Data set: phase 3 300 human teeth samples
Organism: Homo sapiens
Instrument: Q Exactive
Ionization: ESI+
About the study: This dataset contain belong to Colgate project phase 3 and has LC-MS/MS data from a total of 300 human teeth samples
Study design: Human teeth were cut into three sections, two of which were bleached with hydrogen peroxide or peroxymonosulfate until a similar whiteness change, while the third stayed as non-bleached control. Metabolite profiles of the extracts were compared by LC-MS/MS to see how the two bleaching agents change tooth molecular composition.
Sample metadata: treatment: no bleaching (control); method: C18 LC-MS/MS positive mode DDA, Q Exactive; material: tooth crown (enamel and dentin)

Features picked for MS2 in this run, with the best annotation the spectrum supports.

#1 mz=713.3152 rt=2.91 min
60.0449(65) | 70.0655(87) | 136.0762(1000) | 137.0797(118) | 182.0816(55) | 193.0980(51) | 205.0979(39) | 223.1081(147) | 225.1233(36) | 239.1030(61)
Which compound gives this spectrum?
The ion is C34H45N6O11+. Class: Polypeptides. (p = 0.99).
Peaks:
  60.0449: C2H6NO+
  70.0655: C4H8N+
  136.0762: C8H10NO+
  182.0816: C9H12NO3+
  193.0980: C10H13N2O2+
  223.1081: C11H15N2O3+
  239.1030: C11H15N2O4+

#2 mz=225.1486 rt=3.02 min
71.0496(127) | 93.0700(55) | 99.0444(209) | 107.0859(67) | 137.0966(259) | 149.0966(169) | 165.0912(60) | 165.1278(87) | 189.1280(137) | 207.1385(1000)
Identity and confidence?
The ion is C13H21O3+. (p = 1.00).
Peaks:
  71.0496: C4H7O+ (C9H14O2 lost)
  93.0700: C7H9+ (C6H12O3 lost)
  99.0444: C5H7O2+ (C8H14O lost)
  107.0859: C8H11+ (C5H10O3 lost)
  137.0966: C9H13O+ (C4H8O2 lost)
  149.0966: C10H13O+ (C3H8O2 lost)
  165.0912: C10H13O2+ (C3H8O lost)
  165.1278: C11H17O+ (C2H4O2 lost)
  189.1280: C13H17O+ (2 H2O lost)
  207.1385: C13H19O2+ (H2O lost)

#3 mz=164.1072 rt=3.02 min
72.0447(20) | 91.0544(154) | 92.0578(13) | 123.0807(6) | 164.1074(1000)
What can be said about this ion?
C10H14NO+; most likely C10H13NO as [M+H]+. No structure assigned. (p = 0.96).
Peaks:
  72.0447: C3H6NO+ (C7H8 lost)
  91.0544: C7H7+ (C3H7NO lost)
  164.1074: precursor
Structure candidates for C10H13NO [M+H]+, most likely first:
  0.12 N,N-Dimethyl-2-phenylacetamide, CN(C)C(=O)Cc1ccccc1
  0.88 other

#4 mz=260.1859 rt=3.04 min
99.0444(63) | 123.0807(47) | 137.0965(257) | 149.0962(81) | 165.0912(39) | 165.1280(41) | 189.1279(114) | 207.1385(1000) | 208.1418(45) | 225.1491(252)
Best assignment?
C13H26NO4+; most likely C13H22O4 as [M+NH4]+. No structure assigned. (p = 0.99).
Peaks:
  99.0444: C5H7O2+ (C8H19NO2 lost)
  123.0807: C8H11O+ (C5H15NO3 lost)
  137.0965: C9H13O+ (C4H13NO3 lost)
  149.0962: C10H13O+ (C3H13NO3 lost)
  165.1280: C11H17O+ (C2H9NO3 lost)
  189.1279: C13H17O+ (H9NO3 lost)
  207.1385: C13H19O2+ (2 H2O + NH3 lost)
  225.1491: C13H21O3+ (H2O + NH3 lost)

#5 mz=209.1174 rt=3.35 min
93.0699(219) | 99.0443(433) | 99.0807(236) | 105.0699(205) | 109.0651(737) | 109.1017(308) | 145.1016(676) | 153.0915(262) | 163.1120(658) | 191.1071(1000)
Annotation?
C12H17O3+; most likely C12H16O3 as [M+H]+. No structure assigned. (p = 0.73).
Peaks:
  93.0699: C7H9+ (C5H8O3 lost)
  99.0443: C5H7O2+ (C7H10O lost)
  99.0807: C6H11O+ (C6H6O2 lost)
  105.0699: C8H9+ (C4H8O3 lost)
  109.0651: C7H9O+ (C5H8O2 lost)
  109.1017: C8H13+ (C4H4O3 lost)
  145.1016: C11H13+ (CH2O2 + H2O lost)
  153.0915: C9H13O2+ (C3H4O lost)
  163.1120: C11H15O+ (CH2O2 lost)
  191.1071: C12H15O2+ (H2O lost)

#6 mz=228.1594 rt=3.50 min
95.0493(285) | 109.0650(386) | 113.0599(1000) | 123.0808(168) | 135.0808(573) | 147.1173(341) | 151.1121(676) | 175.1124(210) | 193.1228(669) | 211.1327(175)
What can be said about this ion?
The ion is C12H22NO3+. (p = 1.00).
Peaks:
  95.0493: C6H7O+ (C6H15NO2 lost)
  109.0650: C7H9O+ (C5H13NO2 lost)
  113.0599: C6H9O2+ (C6H13NO lost)
  123.0808: C8H11O+ (C4H11NO2 lost)
  135.0808: C9H11O+ (C3H11NO2 lost)
  147.1173: C11H15+ (CH7NO3 lost)
  151.1121: C10H15O+ (C2H7NO2 lost)
  175.1124: C12H15O+ (2 H2O + NH3 lost)
  193.1228: C12H17O2+ (H2O + NH3 lost)
  211.1327: C12H19O3+ (NH3 lost)

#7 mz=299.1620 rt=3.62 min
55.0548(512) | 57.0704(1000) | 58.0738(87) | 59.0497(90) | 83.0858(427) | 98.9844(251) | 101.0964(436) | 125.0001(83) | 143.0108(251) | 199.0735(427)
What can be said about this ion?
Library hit: Bis(2-butoxyethyl) hydrogen phosphate; C12H27O6P; [M+H]+; CCCCOCCOP(=O)(O)OCCOCCCC.
Peaks:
  55.0548: C4H7+
  57.0704: C4H9+ (piece *CCCC)
  59.0497: C3H7O+
  83.0858: C6H11+
  98.9844: H4O4P+
  101.0964: C6H13O+ (piece *CCOCCCC)
  143.0108: C2H8O5P+ (C10H20O lost)
  199.0735: C6H16O5P+ (piece *OP(=O)(O)OCCOCCCC)

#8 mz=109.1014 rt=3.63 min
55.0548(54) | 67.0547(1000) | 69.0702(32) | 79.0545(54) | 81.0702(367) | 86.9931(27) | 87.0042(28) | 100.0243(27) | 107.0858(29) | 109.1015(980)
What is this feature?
The ion is C8H13+. (p = 1.00).
Peaks:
  55.0548: C4H7+ (C4H6 lost)
  67.0547: C5H7+ (C3H6 lost)
  79.0545: C6H7+ (C2H6 lost)
  81.0702: C6H9+ (C2H4 lost)
  109.1015: precursor

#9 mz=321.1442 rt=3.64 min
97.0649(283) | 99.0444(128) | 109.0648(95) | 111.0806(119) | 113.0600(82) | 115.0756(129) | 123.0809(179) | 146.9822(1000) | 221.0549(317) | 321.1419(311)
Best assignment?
[M+Na]+ of C12H27O6P: Bis(2-butoxyethyl) hydrogen phosphate, CCCCOCCOP(=O)(O)OCCOCCCC. Class: Organic phosphoric acids and derivatives. Another ion of the same compound would help confirm this. (p = 0.91).
Peaks:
  97.0649: C6H9O+
  99.0444: C5H7O2+
  109.0648: C7H9O+
  111.0806: C7H11O+
  113.0600: C6H9O2+
  115.0756: C6H11O2+
  123.0809: C8H11O+ (C4H16NaO5P lost)
  146.9822: C2H5NaO4P+ (C10H22O2 lost)
  221.0549: C6H15NaO5P+ (C6H12O lost)
  321.1419: precursor

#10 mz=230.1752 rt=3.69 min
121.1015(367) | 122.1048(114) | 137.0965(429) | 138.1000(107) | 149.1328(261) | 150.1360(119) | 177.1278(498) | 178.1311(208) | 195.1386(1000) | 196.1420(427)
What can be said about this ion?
C12H24NO3+; most likely C12H20O3 as [M+NH4]+. No structure assigned. Class: Lactones. (p = 0.94).
Peaks:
  121.1015: C9H13+ (C3H11NO3 lost)
  137.0965: C9H13O+ (C3H11NO2 lost)
  149.1328: C11H17+ (CH7NO3 lost)
  177.1278: C12H17O+ (2 H2O + NH3 lost)
  195.1386: C12H19O2+ (H2O + NH3 lost)

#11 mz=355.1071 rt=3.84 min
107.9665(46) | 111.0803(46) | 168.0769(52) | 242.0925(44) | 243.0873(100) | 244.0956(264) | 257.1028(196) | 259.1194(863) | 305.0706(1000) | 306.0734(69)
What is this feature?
C14H19N4O5S+; most likely C14H18N4O5S as [M+H]+. No structure assigned. (p = 0.95).
Peaks:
  111.0803: C7H11O+
  168.0769: C7H10N3O2+ (C7H9NO3S lost)
  242.0925: C13H12N3O2+ (CH7NO3S lost)
  243.0873: C12H11N4O2+ (C2H8O3S lost)
  244.0956: C12H12N4O2+•
  259.1194: C13H15N4O2+ (CH4O3S lost)
  305.0706: C13H13N4O3S+ (CH6O2 lost)

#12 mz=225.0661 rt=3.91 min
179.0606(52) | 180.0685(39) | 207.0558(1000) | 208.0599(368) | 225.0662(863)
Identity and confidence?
[M+H]+ of C13H8N2O2: phenazine-1-carboxylic acid, O=C(O)c1cccc2nc3ccccc3nc12. Class: Diazanaphthalenes. (p = 0.95).
Peaks:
  179.0606: C12H7N2+ (CH2O2 lost)
  207.0558: C13H7N2O+ (H2O lost)
  225.0662: precursor
Structure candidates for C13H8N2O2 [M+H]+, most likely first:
  0.95 phenazine-1-carboxylic acid, O=C(O)c1cccc2nc3ccccc3nc12
  0.05 other

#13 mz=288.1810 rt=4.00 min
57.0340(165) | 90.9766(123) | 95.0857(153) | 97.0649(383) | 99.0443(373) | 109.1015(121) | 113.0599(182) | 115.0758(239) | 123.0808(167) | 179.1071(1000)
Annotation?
C14H26NO5+; most likely C14H22O5 as [M+NH4]+. No structure assigned. (p = 0.96).
Peaks:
  57.0340: C3H5O+
  95.0857: C7H11+ (C7H15NO5 lost)
  97.0649: C6H9O+ (C8H17NO4 lost)
  99.0443: C5H7O2+ (C9H19NO3 lost)
  109.1015: C8H13+ (C6H13NO5 lost)
  113.0599: C6H9O2+ (C8H17NO3 lost)
  115.0758: C6H11O2+ (C8H15NO3 lost)
  123.0808: C8H11O+ (C6H15NO4 lost)
  179.1071: C11H15O2+ (C3H11NO3 lost)

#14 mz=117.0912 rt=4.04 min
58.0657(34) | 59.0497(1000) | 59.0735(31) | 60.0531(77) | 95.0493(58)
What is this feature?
The ion is C6H13O2+. (p = 1.00).
Peaks:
  59.0497: C3H7O+ (C3H6O lost)

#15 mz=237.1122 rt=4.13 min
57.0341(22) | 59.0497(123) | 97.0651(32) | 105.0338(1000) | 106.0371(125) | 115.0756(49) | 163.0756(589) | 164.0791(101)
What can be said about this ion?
C13H17O4+; most likely C13H16O4 as [M+H]+. No structure assigned. (p = 0.98).
Peaks:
  59.0497: C3H7O+ (C10H10O3 lost)
  105.0338: C7H5O+ (C6H12O3 lost)
  115.0756: C6H11O2+ (C7H6O2 lost)
  163.0756: C10H11O2+ (C3H6O2 lost)

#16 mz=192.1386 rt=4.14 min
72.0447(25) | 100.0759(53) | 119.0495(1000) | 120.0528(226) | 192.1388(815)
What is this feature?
The ion is C12H18NO+. Class: Benzene and substituted derivatives. (p = 1.00).
Peaks:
  100.0759: C5H10NO+ (C7H8 lost)
  119.0495: C8H7O+ (C4H11N lost)
  192.1388: precursor

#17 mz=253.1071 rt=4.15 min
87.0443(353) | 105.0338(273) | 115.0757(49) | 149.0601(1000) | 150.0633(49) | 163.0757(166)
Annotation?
C13H17O5+; most likely C13H16O5 as [M+H]+. No structure assigned. Class: Benzene and substituted derivatives. (p = 0.97).
Peaks:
  87.0443: C4H7O2+ (C9H10O3 lost)
  105.0338: C7H5O+ (C6H12O4 lost)
  115.0757: C6H11O2+ (C7H6O3 lost)
  149.0601: C9H9O2+ (C4H8O3 lost)
  163.0757: C10H11O2+ (C3H6O3 lost)

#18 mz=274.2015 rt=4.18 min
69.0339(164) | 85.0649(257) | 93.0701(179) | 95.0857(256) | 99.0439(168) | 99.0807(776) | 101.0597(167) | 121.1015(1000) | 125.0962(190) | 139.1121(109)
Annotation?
The ion is C14H28NO4+. (p = 0.98).
Peaks:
  69.0339: C4H5O+
  85.0649: C5H9O+ (C9H19NO3 lost)
  93.0701: C7H9+ (C7H19NO4 lost)
  95.0857: C7H11+ (C7H17NO4 lost)
  99.0439: C5H7O2+ (C9H21NO2 lost)
  99.0807: C6H11O+ (C8H17NO3 lost)
  101.0597: C5H9O2+ (C9H19NO2 lost)
  121.1015: C9H13+ (C5H15NO4 lost)
  125.0962: C8H13O+ (C6H15NO3 lost)
  139.1121: C9H15O+ (C5H13NO3 lost)

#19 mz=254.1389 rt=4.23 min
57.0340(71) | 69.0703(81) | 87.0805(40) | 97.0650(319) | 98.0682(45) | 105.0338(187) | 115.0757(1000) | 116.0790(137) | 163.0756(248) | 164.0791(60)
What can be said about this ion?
C13H20NO4+; most likely C13H16O4 as [M+NH4]+. No structure assigned. Class: Benzene and substituted derivatives. (p = 0.97).
Peaks:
  57.0340: C3H5O+ (C10H15NO3 lost)
  69.0703: C5H9+ (C8H11NO4 lost)
  87.0805: C5H11O+ (C8H9NO3 lost)
  97.0650: C6H9O+ (C7H11NO3 lost)
  105.0338: C7H5O+ (C6H15NO3 lost)
  115.0757: C6H11O2+ (C7H9NO2 lost)
  163.0756: C10H11O2+ (C3H9NO2 lost)

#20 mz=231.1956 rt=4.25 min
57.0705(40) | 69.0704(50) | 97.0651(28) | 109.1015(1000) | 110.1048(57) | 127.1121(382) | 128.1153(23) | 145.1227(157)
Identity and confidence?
C13H27O3+; most likely C13H26O3 as [M+H]+. No structure assigned. Class: Fatty Acyls. (p = 0.99).
Peaks:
  69.0704: C5H9+ (C8H18O3 lost)
  109.1015: C8H13+ (C5H14O3 lost)
  127.1121: C8H15O+ (C5H12O2 lost)
  145.1227: C8H17O2+ (C5H10O lost)

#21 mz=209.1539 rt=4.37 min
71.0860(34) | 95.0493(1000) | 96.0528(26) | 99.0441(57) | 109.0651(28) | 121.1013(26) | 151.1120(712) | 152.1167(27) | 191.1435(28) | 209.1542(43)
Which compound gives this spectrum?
The ion is C13H21O2+. (p = 0.99).
Peaks:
  95.0493: C6H7O+ (C7H14O lost)
  99.0441: C5H7O2+ (C8H14 lost)
  151.1120: C10H15O+ (C3H6O lost)
  209.1542: precursor

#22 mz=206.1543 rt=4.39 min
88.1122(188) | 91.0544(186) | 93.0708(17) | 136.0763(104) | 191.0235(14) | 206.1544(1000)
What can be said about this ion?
C13H20NO+; most likely C13H19NO as [M+H]+. No structure assigned. (p = 1.00).
Peaks:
  88.1122: C5H14N+ (C8H6O lost)
  91.0544: C7H7+ (C6H13NO lost)
  93.0708: C7H9+ (C6H11NO lost)
  136.0763: C8H10NO+ (C5H10 lost)
  206.1544: precursor
Structure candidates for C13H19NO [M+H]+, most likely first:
  0.09 N-pentyl-2-phenylacetamide, CCCCCNC(=O)Cc1ccccc1
  0.07 N-(2-methylbutyl)-2-phenylacetamide, CCC(C)CNC(=O)Cc1ccccc1
  0.84 other

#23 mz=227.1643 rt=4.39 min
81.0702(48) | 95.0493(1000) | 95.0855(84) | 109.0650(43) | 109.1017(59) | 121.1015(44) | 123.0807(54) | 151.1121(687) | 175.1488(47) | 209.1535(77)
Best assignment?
The ion is C13H23O3+. (p = 1.00).
Peaks:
  81.0702: C6H9+ (C7H14O3 lost)
  95.0493: C6H7O+ (C7H16O2 lost)
  95.0855: C7H11+ (C6H12O3 lost)
  109.0650: C7H9O+ (C6H14O2 lost)
  109.1017: C8H13+ (C5H10O3 lost)
  121.1015: C9H13+ (C4H10O3 lost)
  123.0807: C8H11O+ (C5H12O2 lost)
  151.1121: C10H15O+ (C3H8O2 lost)
  209.1535: C13H21O2+ (H2O lost)

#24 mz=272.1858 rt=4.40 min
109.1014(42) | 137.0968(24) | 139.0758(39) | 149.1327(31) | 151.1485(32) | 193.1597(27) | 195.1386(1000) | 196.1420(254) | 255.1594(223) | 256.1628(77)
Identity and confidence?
The ion is C14H26NO4+. (p = 1.00).
Peaks:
  109.1014: C8H13+ (C6H13NO4 lost)
  195.1386: C12H19O2+ (C2H7NO2 lost)
  255.1594: C14H23O4+ (NH3 lost)

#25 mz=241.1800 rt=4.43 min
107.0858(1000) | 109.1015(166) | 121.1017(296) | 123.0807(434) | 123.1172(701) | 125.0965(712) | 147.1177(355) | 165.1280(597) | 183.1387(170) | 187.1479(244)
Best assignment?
C14H25O3+; most likely C14H24O3 as [M+H]+. No structure assigned. (p = 0.81).
Peaks:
  107.0858: C8H11+ (C6H14O3 lost)
  109.1015: C8H13+ (C6H12O3 lost)
  121.1017: C9H13+ (C5H12O3 lost)
  123.0807: C8H11O+ (C6H14O2 lost)
  123.1172: C9H15+ (C5H10O3 lost)
  125.0965: C8H13O+ (C6H12O2 lost)
  147.1177: C11H15+ (C3H10O3 lost)
  165.1280: C11H17O+ (C3H8O2 lost)
  183.1387: C11H19O2+ (C3H6O lost)
  187.1479: C14H19+ (3 H2O lost)

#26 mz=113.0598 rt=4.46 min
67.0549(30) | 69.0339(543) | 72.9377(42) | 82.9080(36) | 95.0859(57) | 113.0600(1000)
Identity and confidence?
C6H9O2+; most likely C6H8O2 as [M+H]+. No structure assigned. (p = 0.91).
Peaks:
  67.0549: C5H7+ (CH2O2 lost)
  69.0339: C4H5O+ (C2H4O lost)
  113.0600: precursor
Structure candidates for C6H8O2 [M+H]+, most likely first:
  0.08 4-ethenoxybut-3-en-2-one, C=COC=CC(C)=O
  0.04 4-ethenoxybut-2-enal, C=COCC=CC=O
  0.03 1-hydroxyhexa-1,4-dien-3-one, CC=CC(=O)C=CO
  0.85 other

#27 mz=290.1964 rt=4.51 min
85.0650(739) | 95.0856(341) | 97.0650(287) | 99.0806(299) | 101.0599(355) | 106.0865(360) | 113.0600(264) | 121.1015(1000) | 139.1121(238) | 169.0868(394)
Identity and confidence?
The ion is C14H28NO5+. (p = 1.00).
Peaks:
  85.0650: C5H9O+
  95.0856: C7H11+ (C7H17NO5 lost)
  97.0650: C6H9O+ (C8H19NO4 lost)
  99.0806: C6H11O+ (C8H17NO4 lost)
  101.0599: C5H9O2+ (C9H19NO3 lost)
  113.0600: C6H9O2+ (C8H19NO3 lost)
  121.1015: C9H13+ (C5H15NO5 lost)
  139.1121: C9H15O+ (C5H13NO4 lost)

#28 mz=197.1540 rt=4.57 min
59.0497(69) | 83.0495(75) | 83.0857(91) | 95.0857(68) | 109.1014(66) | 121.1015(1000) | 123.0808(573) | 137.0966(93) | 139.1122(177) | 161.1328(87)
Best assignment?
The ion is C12H21O2+. (p = 1.00).
Peaks:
  59.0497: C3H7O+ (C9H14O lost)
  83.0495: C5H7O+ (C7H14O lost)
  83.0857: C6H11+ (C6H10O2 lost)
  95.0857: C7H11+ (C5H10O2 lost)
  109.1014: C8H13+ (C4H8O2 lost)
  121.1015: C9H13+ (C3H8O2 lost)
  123.0808: C8H11O+ (C4H10O lost)
  137.0966: C9H13O+ (C3H8O lost)
  139.1122: C9H15O+ (C3H6O lost)
  161.1328: C12H17+ (2 H2O lost)

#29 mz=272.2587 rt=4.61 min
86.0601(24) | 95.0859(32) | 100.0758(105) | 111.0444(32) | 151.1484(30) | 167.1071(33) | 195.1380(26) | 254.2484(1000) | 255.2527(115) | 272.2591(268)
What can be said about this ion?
C16H34NO2+; most likely C16H33NO2 as [M+H]+. No structure assigned. (p = 0.79).
Peaks:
  100.0758: C5H10NO+ (C11H24O lost)
  254.2484: C16H32NO+ (H2O lost)
  272.2591: precursor
Structure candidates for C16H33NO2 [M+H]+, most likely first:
  0.11 CCCCCCCCCCCCN1CCOC(O)C1 (in silico)
  0.89 other

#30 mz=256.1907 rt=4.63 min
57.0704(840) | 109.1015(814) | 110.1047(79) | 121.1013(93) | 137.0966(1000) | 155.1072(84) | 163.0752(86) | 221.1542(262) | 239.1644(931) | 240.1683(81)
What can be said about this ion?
The ion is C14H26NO3+. (p = 1.00).
Peaks:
  57.0704: C4H9+ (C10H17NO3 lost)
  109.1015: C8H13+ (C6H13NO3 lost)
  121.1013: C9H13+ (C5H13NO3 lost)
  137.0966: C9H13O+ (C5H13NO2 lost)
  155.1072: C9H15O2+ (C5H11NO lost)
  221.1542: C14H21O2+ (H2O + NH3 lost)
  239.1644: C14H23O3+ (NH3 lost)

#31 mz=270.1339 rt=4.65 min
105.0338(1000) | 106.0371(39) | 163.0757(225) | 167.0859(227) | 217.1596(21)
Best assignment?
C13H20NO5+; most likely C13H16O5 as [M+NH4]+. No structure assigned. (p = 0.95).
Peaks:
  105.0338: C7H5O+ (C6H15NO4 lost)
  163.0757: C10H11O2+ (C3H9NO3 lost)

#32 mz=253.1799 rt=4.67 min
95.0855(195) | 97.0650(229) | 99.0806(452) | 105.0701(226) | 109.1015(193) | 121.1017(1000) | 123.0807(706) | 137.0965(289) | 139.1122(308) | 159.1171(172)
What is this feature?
C15H25O3+; most likely C15H24O3 as [M+H]+. No structure assigned. (p = 0.92).
Peaks:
  95.0855: C7H11+ (C8H14O3 lost)
  97.0650: C6H9O+ (C9H16O2 lost)
  99.0806: C6H11O+ (C9H14O2 lost)
  105.0701: C8H9+ (C7H16O3 lost)
  109.1015: C8H13+ (C7H12O3 lost)
  121.1017: C9H13+ (C6H12O3 lost)
  123.0807: C8H11O+ (C7H14O2 lost)
  137.0965: C9H13O+ (C6H12O2 lost)
  139.1122: C9H15O+ (C6H10O2 lost)
  159.1171: C12H15+ (C3H10O3 lost)

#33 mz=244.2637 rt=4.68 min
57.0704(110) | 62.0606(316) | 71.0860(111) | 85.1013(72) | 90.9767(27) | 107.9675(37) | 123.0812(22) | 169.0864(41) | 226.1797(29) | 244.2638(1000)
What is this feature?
C15H34NO+; most likely C15H33NO as [M+H]+. No structure assigned. (p = 0.96).
Peaks:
  57.0704: C4H9+ (C11H25NO lost)
  62.0606: C2H8NO+ (C13H26 lost)
  71.0860: C5H11+ (C10H23NO lost)
  85.1013: C6H13+ (C9H21NO lost)
  244.2638: precursor
Structure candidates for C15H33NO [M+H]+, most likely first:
  0.48 2-(tridecan-2-ylamino)ethanol, CCCCCCCCCCCC(C)NCCO
  0.52 other

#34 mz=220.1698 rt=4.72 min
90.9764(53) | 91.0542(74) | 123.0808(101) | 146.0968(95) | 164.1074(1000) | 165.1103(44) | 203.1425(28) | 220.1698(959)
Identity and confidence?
C14H22NO+; most likely C14H21NO as [M+H]+. No structure assigned. (p = 0.82).
Peaks:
  91.0542: C7H7+ (C7H15NO lost)
  123.0808: C8H11O+ (C6H11N lost)
  146.0968: C10H12N+ (C4H10O lost)
  164.1074: C10H14NO+ (C4H8 lost)
  220.1698: precursor

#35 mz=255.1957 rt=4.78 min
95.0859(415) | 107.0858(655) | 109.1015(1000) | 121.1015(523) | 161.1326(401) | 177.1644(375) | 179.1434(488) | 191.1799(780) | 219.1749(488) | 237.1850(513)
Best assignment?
The ion is C15H27O3+. (p = 1.00).
Peaks:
  95.0859: C7H11+ (C8H16O3 lost)
  107.0858: C8H11+ (C7H16O3 lost)
  109.1015: C8H13+ (C7H14O3 lost)
  121.1015: C9H13+ (C6H14O3 lost)
  161.1326: C12H17+ (C3H10O3 lost)
  177.1644: C13H21+ (C2H6O3 lost)
  179.1434: C12H19O+ (C3H8O2 lost)
  191.1799: C14H23+ (CH2O2 + H2O lost)
  219.1749: C15H23O+ (2 H2O lost)
  237.1850: C15H25O2+ (H2O lost)

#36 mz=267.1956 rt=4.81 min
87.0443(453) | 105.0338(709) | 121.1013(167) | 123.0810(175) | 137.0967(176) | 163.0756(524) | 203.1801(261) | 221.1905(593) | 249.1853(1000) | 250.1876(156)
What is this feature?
The ion is C16H27O3+. (p = 1.00).
Peaks:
  87.0443: C4H7O2+ (C12H20O lost)
  105.0338: C7H5O+ (C9H22O2 lost)
  121.1013: C9H13+ (C7H14O3 lost)
  123.0810: C8H11O+ (C8H16O2 lost)
  137.0967: C9H13O+ (C7H14O2 lost)
  203.1801: C15H23+ (CH2O2 + H2O lost)
  221.1905: C15H25O+ (CH2O2 lost)
  249.1853: C16H25O2+ (H2O lost)

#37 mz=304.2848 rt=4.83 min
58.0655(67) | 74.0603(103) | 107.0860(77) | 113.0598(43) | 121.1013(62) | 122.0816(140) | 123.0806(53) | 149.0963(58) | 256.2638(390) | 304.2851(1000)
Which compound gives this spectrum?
The ion is C17H38NO3+. (p = 0.98).
Peaks:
  58.0655: C3H8N+
  74.0603: C3H8NO+
  107.0860: C8H11+ (C9H27NO3 lost)
  113.0598: C6H9O2+ (C11H29NO lost)
  121.1013: C9H13+ (C8H25NO3 lost)
  122.0816: C4H12NO3+ (C13H26 lost)
  123.0806: C8H11O+ (C9H27NO2 lost)
  256.2638: C16H34NO+ (CH4O2 lost)
  304.2851: precursor

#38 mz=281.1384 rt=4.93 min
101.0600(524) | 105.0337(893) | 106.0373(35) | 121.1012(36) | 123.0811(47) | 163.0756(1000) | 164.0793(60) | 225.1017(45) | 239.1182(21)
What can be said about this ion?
C15H21O5+; most likely C15H20O5 as [M+H]+. No structure assigned. Class: Benzene and substituted derivatives. (p = 0.98).
Peaks:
  101.0600: C5H9O2+ (C10H12O3 lost)
  105.0337: C7H5O+ (C8H16O4 lost)
  123.0811: C8H11O+ (C7H10O4 lost)
  163.0756: C10H11O2+ (C5H10O3 lost)
